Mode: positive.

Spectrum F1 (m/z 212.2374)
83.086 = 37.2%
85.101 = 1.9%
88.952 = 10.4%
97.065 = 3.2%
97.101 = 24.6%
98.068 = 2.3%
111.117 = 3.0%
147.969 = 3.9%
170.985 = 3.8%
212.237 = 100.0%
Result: Ion formula C14H30N+; adduct and structure open. (p = 1.00). tR 296 s.
Fragment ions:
m/z 212.237 C14H30N+ (precursor)
m/z 111.117 C8H15+ loss of C6H15N
m/z 97.101 C7H13+ loss of C7H17N
m/z 85.101 C6H13+ loss of C8H17N
m/z 83.086 C6H11+ loss of C8H19N

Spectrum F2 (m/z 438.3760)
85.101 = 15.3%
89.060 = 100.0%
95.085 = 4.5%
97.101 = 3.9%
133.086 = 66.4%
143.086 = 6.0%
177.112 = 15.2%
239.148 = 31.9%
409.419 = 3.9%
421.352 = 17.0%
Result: C23H52NO6+; most likely C23H48O6 as [M+NH4]+. No structure assigned. Likely class: Organooxygen compounds. (p = 0.97). tR 336 s.
Possible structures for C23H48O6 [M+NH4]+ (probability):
2-[2-[2-[2-(2-tridecoxyethoxy)ethoxy]ethoxy]ethoxy]ethanol, CCCCCCCCCCCCCOCCOCCOCCOCCOCCO, p=0.30
something else, p=0.70
Fragment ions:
m/z 421.352 C23H49O6+ loss of NH3
m/z 239.148 C10H23O6+ loss of C13H29N
m/z 143.086 C11H11+
m/z 95.085 C7H11+
m/z 85.101 C6H13+

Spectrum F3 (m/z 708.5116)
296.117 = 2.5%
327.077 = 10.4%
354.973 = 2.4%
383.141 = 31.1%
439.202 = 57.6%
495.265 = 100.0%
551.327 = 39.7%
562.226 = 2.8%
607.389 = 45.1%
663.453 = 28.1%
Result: Unknown. tR 452 s.

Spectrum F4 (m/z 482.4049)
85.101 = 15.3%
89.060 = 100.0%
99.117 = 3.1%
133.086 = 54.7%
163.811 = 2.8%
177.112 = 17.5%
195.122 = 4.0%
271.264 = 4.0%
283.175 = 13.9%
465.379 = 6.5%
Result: C25H56NO7+; most likely C25H52O7 as [M+NH4]+. No structure assigned. Likely class: Organooxygen compounds. (p = 0.97). tR 336 s.
Possible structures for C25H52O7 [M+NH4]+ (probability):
CCCCCCCCCCCCCOCCOCCOCCOCCOCCOCCO, p=0.30
CC(C)CCCCCCCCCCOCCOCCOCCOCCOCCOCCO, p=0.09
something else, p=0.61
Fragment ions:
m/z 465.379 C25H53O7+ loss of NH3
m/z 283.175 C12H27O7+ loss of C13H29N
m/z 85.101 C6H13+

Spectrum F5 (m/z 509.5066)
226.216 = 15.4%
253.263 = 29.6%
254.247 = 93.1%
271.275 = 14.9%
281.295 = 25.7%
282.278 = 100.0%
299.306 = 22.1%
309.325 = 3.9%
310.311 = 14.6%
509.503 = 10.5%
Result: C32H65N2O2+; most likely C32H64N2O2 as [M+H]+. No structure assigned. Likely class: Fatty Acyls. (p = 0.93). tR 340 s.
Possible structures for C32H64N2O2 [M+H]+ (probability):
N-[2-(tetradecanoylamino)ethyl]hexadecanamide, CCCCCCCCCCCCCCCC(=O)NCCNC(=O)CCCCCCCCCCCCC, p=0.50
something else, p=0.50
Fragment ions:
m/z 509.503 C32H65N2O2+ (precursor)
m/z 310.311 C20H40NO+ loss of C12H25NO
m/z 299.306 C18H39N2O+
m/z 282.278 C18H36NO+
m/z 281.295 C18H37N2+
m/z 271.275 C16H35N2O+
m/z 254.247 C16H32NO+
m/z 253.263 C16H33N2+
m/z 226.216 C14H28NO+

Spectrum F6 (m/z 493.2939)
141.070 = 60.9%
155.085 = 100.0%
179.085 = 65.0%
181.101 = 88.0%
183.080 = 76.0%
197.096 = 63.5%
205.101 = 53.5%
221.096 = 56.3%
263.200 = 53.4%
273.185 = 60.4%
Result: Best ion formula, uncertain: C31H41O5+. (p = 0.72). tR 328 s.
Fragment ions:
m/z 273.185 C18H25O2+
m/z 263.200 C17H27O2+
m/z 221.096 C16H13O+
m/z 205.101 C16H13+
m/z 197.096 C14H13O+
m/z 183.080 C13H11O+
m/z 181.101 C14H13+
m/z 179.085 C14H11+
m/z 155.085 C12H11+
m/z 141.070 C11H9+

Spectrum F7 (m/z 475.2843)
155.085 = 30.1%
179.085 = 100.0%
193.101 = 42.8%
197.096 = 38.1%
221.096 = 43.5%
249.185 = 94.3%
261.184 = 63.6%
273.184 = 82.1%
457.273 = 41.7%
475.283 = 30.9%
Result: Best ion formula, uncertain: C31H39O4+. This ion alone may not settle the call. (p = 0.75). tR 328 s.
Fragment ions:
m/z 475.283 C31H39O4+ (precursor)
m/z 457.273 C31H37O3+ loss of H2O
m/z 273.184 C18H25O2+
m/z 261.184 C17H25O2+
m/z 249.185 C16H25O2+
m/z 221.096 C16H13O+
m/z 197.096 C14H13O+
m/z 193.101 C15H13+
m/z 179.085 C14H11+
m/z 155.085 C12H11+

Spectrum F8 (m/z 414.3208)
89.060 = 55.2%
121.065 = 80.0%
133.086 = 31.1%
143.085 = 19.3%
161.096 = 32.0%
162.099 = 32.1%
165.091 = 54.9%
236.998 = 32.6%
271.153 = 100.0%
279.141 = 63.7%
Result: C23H44NO5+; most likely C23H40O5 as [M+NH4]+. No structure assigned. (p = 0.94). tR 325 s.
Possible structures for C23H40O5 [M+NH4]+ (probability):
CCCCCCC(C)(C)c1ccc(OCCOCCOCCOCCO)cc1, p=0.30
something else, p=0.70
Fragment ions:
m/z 271.153 C14H23O5+ loss of C9H21N
m/z 165.091 C10H13O2+
m/z 161.096 C11H13O+
m/z 143.085 C11H11+
m/z 121.065 C8H9O+

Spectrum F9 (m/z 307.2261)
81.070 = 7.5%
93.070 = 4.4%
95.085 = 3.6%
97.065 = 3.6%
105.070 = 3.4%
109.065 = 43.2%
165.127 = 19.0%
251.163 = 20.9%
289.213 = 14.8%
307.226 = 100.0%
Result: Ion formula C19H31O3+; adduct and structure open. (p = 1.00). tR 351 s.
Fragment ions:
m/z 307.226 C19H31O3+ (precursor)
m/z 251.163 C15H23O3+ loss of C4H8
m/z 165.127 C11H17O+ loss of C8H14O2
m/z 109.065 C7H9O+ loss of C12H22O2
m/z 105.070 C8H9+
m/z 97.065 C6H9O+
m/z 95.085 C7H11+
m/z 93.070 C7H9+
m/z 81.070 C6H9+

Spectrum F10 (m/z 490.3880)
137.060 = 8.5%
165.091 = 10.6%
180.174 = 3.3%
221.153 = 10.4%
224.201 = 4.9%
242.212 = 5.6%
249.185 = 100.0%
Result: Best ion formula, uncertain: C30H52NO4+. (p = 0.84). tR 351 s.
Fragment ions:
m/z 249.185 C16H25O2+
m/z 242.212 C14H28NO2+
m/z 224.201 C14H26NO+
m/z 221.153 C14H21O2+
m/z 165.091 C10H13O2+
m/z 137.060 C8H9O2+

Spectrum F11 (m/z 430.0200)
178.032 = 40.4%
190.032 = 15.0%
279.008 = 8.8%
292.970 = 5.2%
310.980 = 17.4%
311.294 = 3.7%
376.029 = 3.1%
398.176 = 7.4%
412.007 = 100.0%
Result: Unassigned. tR 335 s.

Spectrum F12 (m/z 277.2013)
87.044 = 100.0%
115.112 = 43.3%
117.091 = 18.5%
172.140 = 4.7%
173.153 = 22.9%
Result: C14H29O5+; most likely C14H28O5 as [M+H]+. No structure assigned. (p = 0.99). tR 293 s.
Fragment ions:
m/z 173.153 C10H21O2+ loss of C4H8O3
m/z 117.091 C6H13O2+ loss of C8H16O3
m/z 115.112 C7H15O+ loss of C7H14O4
m/z 87.044 C4H7O2+ loss of C10H22O3

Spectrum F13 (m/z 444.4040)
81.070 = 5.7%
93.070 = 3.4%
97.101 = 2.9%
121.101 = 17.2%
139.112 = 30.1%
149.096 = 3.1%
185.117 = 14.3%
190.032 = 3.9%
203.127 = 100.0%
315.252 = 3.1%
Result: C26H54NO4+; most likely C26H50O4 as [M+NH4]+. No structure assigned. Likely class: Fatty Acyls. (p = 0.92). tR 383 s.
Possible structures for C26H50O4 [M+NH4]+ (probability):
bis (2ethylhexyl) sebacate, CCCCC(CC)COC(=O)CCCCCCCCC(=O)OCC(CC)CCCC, p=0.22
Dioctyl sebacate, CCCCCCCCOC(=O)CCCCCCCCC(=O)OCCCCCCCC, p=0.08
something else, p=0.70
Fragment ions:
m/z 203.127 C10H19O4+
m/z 185.117 C10H17O3+
m/z 139.112 C9H15O+
m/z 121.101 C9H13+
m/z 81.070 C6H9+

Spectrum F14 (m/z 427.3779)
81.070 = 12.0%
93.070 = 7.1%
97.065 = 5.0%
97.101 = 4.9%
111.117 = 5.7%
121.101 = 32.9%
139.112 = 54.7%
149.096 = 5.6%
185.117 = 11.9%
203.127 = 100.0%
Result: C26H51O4+; most likely C26H50O4 as [M+H]+. No structure assigned. Likely class: Fatty Acyls. (p = 0.99). tR 382 s.
Possible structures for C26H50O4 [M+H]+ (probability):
bis (2ethylhexyl) sebacate, CCCCC(CC)COC(=O)CCCCCCCCC(=O)OCC(CC)CCCC, p=0.23
Dioctyl sebacate, CCCCCCCCOC(=O)CCCCCCCCC(=O)OCCCCCCCC, p=0.09
10-O-(2-ethylhexyl) 1-O-octyl decanedioate, CCCCCCCCOC(=O)CCCCCCCCC(=O)OCC(CC)CCCC, p=0.05
bis(6-methylheptyl) decanedioate, CC(C)CCCCCOC(=O)CCCCCCCCC(=O)OCCCCCC(C)C, p=0.04
something else, p=0.59
Fragment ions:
m/z 203.127 C10H19O4+
m/z 185.117 C10H17O3+
m/z 149.096 C10H13O+
m/z 139.112 C9H15O+
m/z 121.101 C9H13+
m/z 111.117 C8H15+
m/z 97.101 C7H13+
m/z 97.065 C6H9O+
m/z 93.070 C7H9+
m/z 81.070 C6H9+

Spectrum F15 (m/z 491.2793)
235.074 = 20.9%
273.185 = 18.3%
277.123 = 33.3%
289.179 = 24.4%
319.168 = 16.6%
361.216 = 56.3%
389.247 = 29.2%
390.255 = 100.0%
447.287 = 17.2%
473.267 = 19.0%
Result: Best ion formula, uncertain: C31H39O5+. (p = 0.63). tR 322 s.
Fragment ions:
m/z 473.267 C31H37O4+ loss of H2O
m/z 447.287 C30H39O3+ loss of CO2
m/z 390.255 C27H34O2+•
m/z 389.247 C27H33O2+ loss of C4H6O3
m/z 361.216 C25H29O2+ loss of C6H10O3
m/z 319.168 C22H23O2+ loss of C9H16O3
m/z 289.179 C18H25O3+
m/z 277.123 C19H17O2+
m/z 273.185 C18H25O2+
m/z 235.074 C16H11O2+

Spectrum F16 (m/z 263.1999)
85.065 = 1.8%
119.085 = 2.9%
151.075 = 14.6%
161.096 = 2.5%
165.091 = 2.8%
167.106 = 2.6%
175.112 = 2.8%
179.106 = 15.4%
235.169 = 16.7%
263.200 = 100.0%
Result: Ion formula C17H27O2+; adduct and structure open. (p = 0.99). tR 330 s.
Fragment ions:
m/z 263.200 C17H27O2+ (precursor)
m/z 235.169 C15H23O2+ loss of C2H4
m/z 179.106 C11H15O2+ loss of C6H12
m/z 175.112 C12H15O+ loss of C5H12O
m/z 167.106 C10H15O2+ loss of C7H12
m/z 165.091 C10H13O2+ loss of C7H14
m/z 161.096 C11H13O+ loss of C6H14O
m/z 151.075 C9H11O2+ loss of C8H16
m/z 119.085 C9H11+ loss of C8H16O2
m/z 85.065 C5H9O+ loss of C12H18O

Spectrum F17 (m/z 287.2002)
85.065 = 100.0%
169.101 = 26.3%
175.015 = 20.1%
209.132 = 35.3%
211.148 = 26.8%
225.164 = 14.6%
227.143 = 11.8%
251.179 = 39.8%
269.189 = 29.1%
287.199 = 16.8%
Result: Ion formula C19H27O2+; adduct and structure open. (p = 0.99). tR 308 s.
Fragment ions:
m/z 287.199 C19H27O2+ (precursor)
m/z 269.189 C19H25O+ loss of H2O
m/z 251.179 C19H23+ loss of 2 H2O
m/z 227.143 C16H19O+ loss of C3H8O
m/z 225.164 C17H21+ loss of C2H6O2
m/z 211.148 C16H19+ loss of C3H8O2
m/z 209.132 C16H17+ loss of C3H10O2
m/z 169.101 C13H13+ loss of C6H14O2
m/z 85.065 C5H9O+

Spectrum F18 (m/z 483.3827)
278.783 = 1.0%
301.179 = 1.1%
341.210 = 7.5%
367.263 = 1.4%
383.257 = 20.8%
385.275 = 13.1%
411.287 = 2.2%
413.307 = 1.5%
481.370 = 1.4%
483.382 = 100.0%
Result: Best formula C32H50O3 as [M+H]+; not identified further. tR 370 s.
Fragment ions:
m/z 483.382 C32H51O3+ (precursor)
m/z 411.287 C27H39O3+ loss of C5H12
m/z 385.275 C25H37O3+ loss of C7H14
m/z 383.257 C25H35O3+ loss of C7H16
m/z 367.263 C25H35O2+ loss of C7H16O
m/z 341.210 C22H29O3+ loss of C10H22
m/z 301.179 C19H25O3+ loss of C13H26

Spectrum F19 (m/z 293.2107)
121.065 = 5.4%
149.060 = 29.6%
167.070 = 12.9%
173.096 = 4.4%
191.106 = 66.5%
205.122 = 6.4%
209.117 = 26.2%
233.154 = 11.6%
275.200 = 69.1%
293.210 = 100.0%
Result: Ion formula C18H29O3+; adduct and structure open. (p = 0.99). tR 307 s.
Fragment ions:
m/z 293.210 C18H29O3+ (precursor)
m/z 275.200 C18H27O2+ loss of H2O
m/z 233.154 C15H21O2+ loss of C3H8O
m/z 209.117 C12H17O3+ loss of C6H12
m/z 205.122 C13H17O2+ loss of C5H12O
m/z 191.106 C12H15O2+ loss of C6H14O
m/z 167.070 C9H11O3+ loss of C9H18
m/z 149.060 C9H9O2+ loss of C9H20O
m/z 121.065 C8H9O+ loss of C10H20O2

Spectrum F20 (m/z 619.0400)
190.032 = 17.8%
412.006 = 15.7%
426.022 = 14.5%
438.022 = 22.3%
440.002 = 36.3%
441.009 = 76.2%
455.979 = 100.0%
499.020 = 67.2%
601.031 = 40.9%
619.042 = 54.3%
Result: No annotation. tR 344 s.

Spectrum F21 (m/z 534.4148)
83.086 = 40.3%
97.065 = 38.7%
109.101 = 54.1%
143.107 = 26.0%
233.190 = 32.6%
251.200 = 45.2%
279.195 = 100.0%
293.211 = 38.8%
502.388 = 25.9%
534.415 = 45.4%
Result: Best ion formula, uncertain: C32H56NO5+. (p = 0.84). tR 352 s.
Fragment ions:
m/z 534.415 C32H56NO5+ (precursor)
m/z 502.388 C31H52NO4+ loss of CH4O
m/z 293.211 C18H29O3+
m/z 279.195 C17H27O3+
m/z 251.200 C16H27O2+
m/z 233.190 C16H25O+
m/z 143.107 C8H15O2+
m/z 109.101 C8H13+
m/z 97.065 C6H9O+
m/z 83.086 C6H11+

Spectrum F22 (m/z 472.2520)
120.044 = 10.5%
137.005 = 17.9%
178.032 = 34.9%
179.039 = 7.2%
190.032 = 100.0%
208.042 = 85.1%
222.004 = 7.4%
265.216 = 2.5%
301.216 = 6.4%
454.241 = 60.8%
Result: Best ion formula, uncertain: C27H38NO4S+. (p = 0.73). tR 334 s.
Fragment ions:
m/z 454.241 C27H36NO3S+ loss of H2O
m/z 301.216 C20H29O2+ loss of C7H9NO2S
m/z 208.042 C10H10NO2S+
m/z 190.032 C10H8NOS+
m/z 178.032 C9H8NOS+
m/z 137.005 C7H5OS+
m/z 120.044 C7H6NO+

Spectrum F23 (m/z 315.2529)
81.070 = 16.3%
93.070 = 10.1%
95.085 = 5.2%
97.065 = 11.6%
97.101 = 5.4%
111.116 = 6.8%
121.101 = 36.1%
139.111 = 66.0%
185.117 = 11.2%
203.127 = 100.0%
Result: Neutral formula C18H34O4 ([M+H]+); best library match Dibutyl sebacate, SMILES CCCCOC(=O)CCCCCCCCC(=O)OCCCC. Belongs to Lipids and lipid-like molecules > Fatty Acyls. tR 384 s.
Fragment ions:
m/z 203.127 C10H19O4+ loss of C8H16
m/z 185.117 C10H17O3+ loss of C8H18O
m/z 139.111 C9H15O+ loss of C9H20O3
m/z 121.101 C9H13+ loss of C9H22O4
m/z 111.116 C8H15+
m/z 97.101 C7H13+
m/z 97.065 C6H9O+
m/z 95.085 C7H11+
m/z 93.070 C7H9+
m/z 81.070 C6H9+

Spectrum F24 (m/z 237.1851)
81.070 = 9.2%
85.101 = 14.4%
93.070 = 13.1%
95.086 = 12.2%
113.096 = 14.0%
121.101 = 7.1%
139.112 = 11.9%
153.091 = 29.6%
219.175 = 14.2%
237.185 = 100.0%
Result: Ion formula C15H25O2+; adduct and structure open. (p = 1.00). tR 290 s.
Fragment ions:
m/z 237.185 C15H25O2+ (precursor)
m/z 219.175 C15H23O+ loss of H2O
m/z 153.091 C9H13O2+ loss of C6H12
m/z 139.112 C9H15O+ loss of C6H10O
m/z 121.101 C9H13+ loss of C6H12O2
m/z 113.096 C7H13O+ loss of C8H12O
m/z 95.086 C7H11+ loss of C8H14O2
m/z 93.070 C7H9+ loss of C8H16O2
m/z 85.101 C6H13+ loss of C9H12O2
m/z 81.070 C6H9+ loss of C9H16O2

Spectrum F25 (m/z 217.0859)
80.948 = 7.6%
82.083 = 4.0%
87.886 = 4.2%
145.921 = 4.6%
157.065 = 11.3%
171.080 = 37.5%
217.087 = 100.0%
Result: C13H13O3+; most likely C13H12O3 as [M+H]+. No structure assigned. (p = 0.95). tR 312 s.
Possible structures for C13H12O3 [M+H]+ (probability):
O-desmethyl-naproxen, CC(C(=O)O)c1ccc2cc(O)ccc2c1, p=0.05
2-(naphthalen-2-yloxy)propanoic acid, CC(Oc1ccc2ccccc2c1)C(=O)O, p=0.05
something else, p=0.90
Fragment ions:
m/z 217.087 C13H13O3+ (precursor)
m/z 171.080 C12H11O+ loss of CH2O2
m/z 157.065 C11H9O+ loss of C2H4O2

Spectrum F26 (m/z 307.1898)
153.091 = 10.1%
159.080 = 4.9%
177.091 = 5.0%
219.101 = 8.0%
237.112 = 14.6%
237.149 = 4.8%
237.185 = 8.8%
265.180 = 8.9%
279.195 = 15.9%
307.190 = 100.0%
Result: Ion formula C18H27O4+; adduct and structure open. (p = 0.95). tR 312 s.
Fragment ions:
m/z 307.190 C18H27O4+ (precursor)
m/z 279.195 C17H27O3+ loss of CO
m/z 265.180 C16H25O3+ loss of C2H2O
m/z 237.185 C15H25O2+ loss of C3H2O2
m/z 237.149 C14H21O3+ loss of C4H6O
m/z 237.112 C13H17O4+ loss of C5H10
m/z 219.101 C13H15O3+ loss of C5H12O
m/z 177.091 C11H13O2+ loss of C7H14O2
m/z 159.080 C11H11O+ loss of C7H16O3
m/z 153.091 C9H13O2+ loss of C9H14O2

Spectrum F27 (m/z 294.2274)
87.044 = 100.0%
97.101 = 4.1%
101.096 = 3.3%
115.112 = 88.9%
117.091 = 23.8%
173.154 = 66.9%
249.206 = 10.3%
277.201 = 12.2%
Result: C14H32NO5+; most likely C14H28O5 as [M+NH4]+. No structure assigned. (p = 0.98). tR 293 s.
Possible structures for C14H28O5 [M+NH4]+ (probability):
2-[2-(2-butoxypropoxy)propoxy]propyl formate, CCCCOC(C)COC(C)COC(C)COC=O, p=0.09
CCCCOCC(C)OCC(C)OCC(C)OC=O (in silico), p=0.07
CCCCOCCCOCCCOCCCOC=O (in silico), p=0.03
2-[2-(2-butan-2-yloxypropoxy)propoxy]propyl formate, CCC(C)OC(C)COC(C)COC(C)COC=O, p=0.03
something else, p=0.78
Fragment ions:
m/z 277.201 C14H29O5+ loss of NH3
m/z 249.206 C13H29O4+ loss of CH3NO
m/z 173.154 C10H21O2+ loss of C4H11NO3
m/z 117.091 C6H13O2+ loss of C8H19NO3
m/z 115.112 C7H15O+ loss of C7H17NO4
m/z 97.101 C7H13+ loss of C7H19NO5
m/z 87.044 C4H7O2+

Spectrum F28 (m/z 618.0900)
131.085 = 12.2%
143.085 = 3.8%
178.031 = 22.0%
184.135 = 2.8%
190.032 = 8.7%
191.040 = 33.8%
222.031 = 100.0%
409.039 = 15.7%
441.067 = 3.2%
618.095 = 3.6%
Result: No annotation. tR 333 s.

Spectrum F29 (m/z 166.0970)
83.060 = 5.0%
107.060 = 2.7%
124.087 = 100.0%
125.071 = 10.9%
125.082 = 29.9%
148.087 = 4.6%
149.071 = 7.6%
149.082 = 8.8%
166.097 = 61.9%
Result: Ion formula C8H12N3O+; adduct and structure open. (p = 0.99). tR 460 s.
Fragment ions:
m/z 166.097 C8H12N3O+ (precursor)
m/z 149.071 C8H9N2O+ loss of NH3
m/z 148.087 C8H10N3+ loss of H2O
m/z 125.071 C6H9N2O+ loss of C2H3N
m/z 124.087 C6H10N3+ loss of C2H2O
m/z 83.060 C4H7N2+ loss of C4H5NO

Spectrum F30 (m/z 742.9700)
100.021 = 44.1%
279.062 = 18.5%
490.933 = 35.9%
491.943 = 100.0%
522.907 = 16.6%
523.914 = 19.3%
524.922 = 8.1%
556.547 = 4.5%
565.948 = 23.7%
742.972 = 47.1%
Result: No annotation. tR 366 s.

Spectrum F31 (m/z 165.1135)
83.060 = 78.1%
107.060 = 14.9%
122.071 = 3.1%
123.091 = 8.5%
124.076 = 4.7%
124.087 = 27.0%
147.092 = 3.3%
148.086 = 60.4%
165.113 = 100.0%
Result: Ion formula C8H13N4+; adduct and structure open. (p = 1.00). tR 459 s.
Fragment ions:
m/z 165.113 C8H13N4+ (precursor)
m/z 148.086 C8H10N3+ loss of NH3
m/z 124.087 C6H10N3+ loss of C2H3N
m/z 123.091 C7H11N2+ loss of CH2N2
m/z 107.060 C6H7N2+ loss of C2H6N2
m/z 83.060 C4H7N2+ loss of C4H6N2

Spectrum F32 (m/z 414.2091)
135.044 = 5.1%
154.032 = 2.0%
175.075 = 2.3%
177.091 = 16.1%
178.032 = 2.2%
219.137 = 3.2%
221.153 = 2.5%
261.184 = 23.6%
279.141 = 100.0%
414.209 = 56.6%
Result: Ion formula C24H32NO3S+; adduct and structure open. (p = 0.96). tR 330 s.
Fragment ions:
m/z 414.209 C24H32NO3S+ (precursor)
m/z 279.141 C16H23O2S+ loss of C8H9NO
m/z 261.184 C17H25O2+ loss of C7H7NOS
m/z 177.091 C11H13O2+
m/z 135.044 C8H7O2+

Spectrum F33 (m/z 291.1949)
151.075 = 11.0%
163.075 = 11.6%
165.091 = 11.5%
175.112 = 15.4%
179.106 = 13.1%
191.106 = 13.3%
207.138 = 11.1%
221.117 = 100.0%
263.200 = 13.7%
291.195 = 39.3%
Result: Ion formula C18H27O3+; adduct and structure open. (p = 1.00). tR 318 s.
Fragment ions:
m/z 291.195 C18H27O3+ (precursor)
m/z 263.200 C17H27O2+ loss of CO
m/z 221.117 C13H17O3+ loss of C5H10
m/z 207.138 C13H19O2+ loss of C5H8O
m/z 191.106 C12H15O2+ loss of C6H12O
m/z 179.106 C11H15O2+ loss of C7H12O
m/z 175.112 C12H15O+ loss of C6H12O2
m/z 165.091 C10H13O2+ loss of C8H14O
m/z 163.075 C10H11O2+ loss of C8H16O
m/z 151.075 C9H11O2+ loss of C9H16O

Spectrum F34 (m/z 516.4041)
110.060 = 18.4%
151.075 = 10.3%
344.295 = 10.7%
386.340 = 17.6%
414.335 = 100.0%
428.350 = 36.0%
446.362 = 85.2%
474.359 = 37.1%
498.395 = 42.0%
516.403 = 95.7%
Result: Best ion formula, uncertain: C32H54NO4+. (p = 0.81). tR 367 s.
Fragment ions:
m/z 516.403 C32H54NO4+ (precursor)
m/z 498.395 C32H52NO3+ loss of H2O
m/z 474.359 C29H48NO4+ loss of C3H6
m/z 446.362 C28H48NO3+ loss of C4H6O
m/z 428.350 C28H46NO2+ loss of C4H8O2
m/z 414.335 C27H44NO2+ loss of C5H10O2
m/z 386.340 C26H44NO+ loss of C6H10O3
m/z 344.295 C23H38NO+ loss of C9H16O3
m/z 151.075 C9H11O2+
m/z 110.060 C6H8NO+

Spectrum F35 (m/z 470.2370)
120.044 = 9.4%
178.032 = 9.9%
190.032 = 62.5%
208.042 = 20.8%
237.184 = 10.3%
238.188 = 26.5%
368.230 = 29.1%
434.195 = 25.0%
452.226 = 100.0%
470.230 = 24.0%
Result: Unknown. tR 332 s.

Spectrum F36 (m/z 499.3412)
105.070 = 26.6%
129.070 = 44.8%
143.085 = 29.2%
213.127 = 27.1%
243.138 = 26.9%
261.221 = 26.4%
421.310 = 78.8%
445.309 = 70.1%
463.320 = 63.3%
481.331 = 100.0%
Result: Ion formula C31H47O5+; adduct and structure open. (p = 1.00). tR 340 s.
Fragment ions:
m/z 481.331 C31H45O4+ loss of H2O
m/z 463.320 C31H43O3+ loss of 2 H2O
m/z 445.309 C31H41O2+ loss of 3 H2O
m/z 421.310 C29H41O2+ loss of C2H6O3
m/z 261.221 C18H29O+
m/z 243.138 C16H19O2+
m/z 213.127 C15H17O+
m/z 143.085 C11H11+
m/z 129.070 C10H9+
m/z 105.070 C8H9+

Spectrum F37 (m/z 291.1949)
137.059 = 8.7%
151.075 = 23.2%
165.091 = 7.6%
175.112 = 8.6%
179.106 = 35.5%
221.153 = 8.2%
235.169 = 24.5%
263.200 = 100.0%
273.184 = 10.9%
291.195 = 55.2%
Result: Ion formula C18H27O3+; adduct and structure open. (p = 0.98). tR 344 s.
Fragment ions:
m/z 291.195 C18H27O3+ (precursor)
m/z 273.184 C18H25O2+ loss of H2O
m/z 263.200 C17H27O2+ loss of CO
m/z 235.169 C15H23O2+ loss of C3H4O
m/z 221.153 C14H21O2+ loss of C4H6O
m/z 179.106 C11H15O2+ loss of C7H12O
m/z 175.112 C12H15O+ loss of C6H12O2
m/z 165.091 C10H13O2+ loss of C8H14O
m/z 151.075 C9H11O2+ loss of C9H16O
m/z 137.059 C8H9O2+ loss of C10H18O

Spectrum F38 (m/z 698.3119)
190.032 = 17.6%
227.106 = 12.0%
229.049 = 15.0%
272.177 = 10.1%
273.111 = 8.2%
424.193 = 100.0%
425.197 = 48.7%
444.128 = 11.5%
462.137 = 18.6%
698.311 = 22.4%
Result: No confident match or formula. tR 332 s.

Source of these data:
Species: Pseudomonas
Instrument: Q Exactive
This injection: fraction: 19
Project: Fractions Pseudomonas
